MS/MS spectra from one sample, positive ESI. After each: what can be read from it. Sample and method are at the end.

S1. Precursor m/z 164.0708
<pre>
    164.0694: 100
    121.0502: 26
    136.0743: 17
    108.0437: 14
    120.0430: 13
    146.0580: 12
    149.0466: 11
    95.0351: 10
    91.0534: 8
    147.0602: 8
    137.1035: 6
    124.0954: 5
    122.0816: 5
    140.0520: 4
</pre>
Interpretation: C9H10NO2+; most likely C9H9NO2 as [M+H]+. No structure assigned. tR 66 s.
Assigned peaks: 91.0534 = C7H7+; 108.0437 = C6H6NO+; 120.0430 = C7H6NO+; 136.0743 = C8H10NO+; 146.0580 = C9H8NO+; 164.0694 = C9H10NO2+ (precursor)
Chance of each structure for C9H9NO2 [M+H]+: 3,4-dihydro-2H-quinolizine-1,6-dione, O=C1CCCn2c1cccc2=O (0.17); 3-hydroxy-5-methyl-5,6-dihydrocyclopenta[b]pyridin-7-one, CC1CC(=O)c2ncc(O)cc21 (0.14); other (0.69)

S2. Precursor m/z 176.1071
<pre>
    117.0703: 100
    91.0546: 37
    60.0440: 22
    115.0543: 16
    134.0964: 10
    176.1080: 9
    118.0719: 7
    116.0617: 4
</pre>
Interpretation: Ion formula C11H14NO+; adduct and structure open. tR 90 s.
Assigned peaks: 60.0440 = C2H6NO+; 91.0546 = C7H7+; 115.0543 = C9H7+; 117.0703 = C9H9+; 134.0964 = C9H12N+; 176.1080 = C11H14NO+ (precursor)
Chance of each structure for C11H13NO [M+H]+: 4-benzyl-2-methyl-4,5-dihydro-1,3-oxazole, CC1=NC(Cc2ccccc2)CO1 (0.13); other (0.87)

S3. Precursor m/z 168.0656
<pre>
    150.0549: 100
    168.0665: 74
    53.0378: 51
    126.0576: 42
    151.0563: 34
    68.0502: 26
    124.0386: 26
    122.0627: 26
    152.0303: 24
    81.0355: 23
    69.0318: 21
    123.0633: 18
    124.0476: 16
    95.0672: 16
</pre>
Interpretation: C8H10NO3+; most likely C8H9NO3 as [M+H]+. No structure assigned. tR 92 s.
Assigned peaks: 53.0378 = C4H5+; 68.0502 = C4H6N+; 69.0318 = C4H5O+; 124.0386 = C6H6NO2+; 150.0549 = C8H8NO2+; 168.0665 = C8H10NO3+ (precursor)
Chance of each structure for C8H9NO3 [M+H]+: Pyridoxal, Cc1ncc(CO)c(C=O)c1O (0.07); 1-(3-amino-2,4-dihydroxyphenyl)ethanone, CC(=O)c1ccc(O)c(N)c1O (0.04); other (0.89)

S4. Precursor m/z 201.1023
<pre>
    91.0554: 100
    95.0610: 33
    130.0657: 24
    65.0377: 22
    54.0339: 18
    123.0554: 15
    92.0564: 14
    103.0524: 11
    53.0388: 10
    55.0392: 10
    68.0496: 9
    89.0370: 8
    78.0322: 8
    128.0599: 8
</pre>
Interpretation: C12H13N2O+; most likely C12H12N2O as [M+H]+. No structure assigned. tR 111 s.
Assigned peaks: 53.0388 = C4H5+; 54.0339 = C3H4N+; 65.0377 = C5H5+; 68.0496 = C4H6N+; 78.0322 = C5H4N+; 89.0370 = C7H5+; 91.0554 = C7H7+; 95.0610 = C5H7N2+; 103.0524 = C8H7+; 123.0554 = C6H7N2O+; 130.0657 = C9H8N+

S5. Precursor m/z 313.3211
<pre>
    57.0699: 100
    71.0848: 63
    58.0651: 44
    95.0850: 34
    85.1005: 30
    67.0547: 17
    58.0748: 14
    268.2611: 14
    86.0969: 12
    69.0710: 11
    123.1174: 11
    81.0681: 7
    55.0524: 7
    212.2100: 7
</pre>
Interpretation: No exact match. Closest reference: N-[3-(Dimethylamino)propyl]dodecanamide, CCCCCCCCCCCC(=O)NCCCN(C)C ([M+H]+ 285.2900), shifted by +28.0313 (+C2H4). Ion C19H41N2O+, neutral C19H40N2O. Most simply C2H4 more (chain two carbons longer, or two methyls), position undetermined. The link is tentative. tR 133 s.
Assigned peaks: 57.0699 = C4H9+; 58.0651 = C3H8N+; 67.0547 = C5H7+; 69.0710 = C5H9+; 71.0848 = C5H11+; 81.0681 = C6H9+; 85.1005 = C6H13+; 86.0969 = C5H12N+; 95.0850 = C7H11+; 123.1174 = C9H15+; 268.2611 = C17H34NO+

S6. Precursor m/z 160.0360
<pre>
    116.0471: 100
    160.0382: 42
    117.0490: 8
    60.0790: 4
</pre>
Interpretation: C7H7NNaO2+; most likely C7H7NO2 as [M+Na]+. No structure assigned. tR 241 s.
Assigned peaks: 116.0471 = C6H7NNa+; 160.0382 = C7H7NNaO2+ (precursor)
Chance of each structure for C7H7NO2 [M+Na]+: 2-Pyridylacetic acid, O=C(O)Cc1ccccn1 (0.21); phenylcarbamic acid, O=C(O)Nc1ccccc1 (0.03); other (0.76)

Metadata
Organism: Antarctic bacteria
Mass spectrometer: Agilent QTOF
Preparation in this study: In situ ethyl acetate extraction of 7-day cultures at 15 °C, dried, resuspended in methanol; 1 µL on Zorbax C8 RRHD column, water/acetonitrile gradient, Agilent QTOF MS/MS at 20 eV.
Medium: YES
Treatment: sodium nitroprusside (SNP)
Project: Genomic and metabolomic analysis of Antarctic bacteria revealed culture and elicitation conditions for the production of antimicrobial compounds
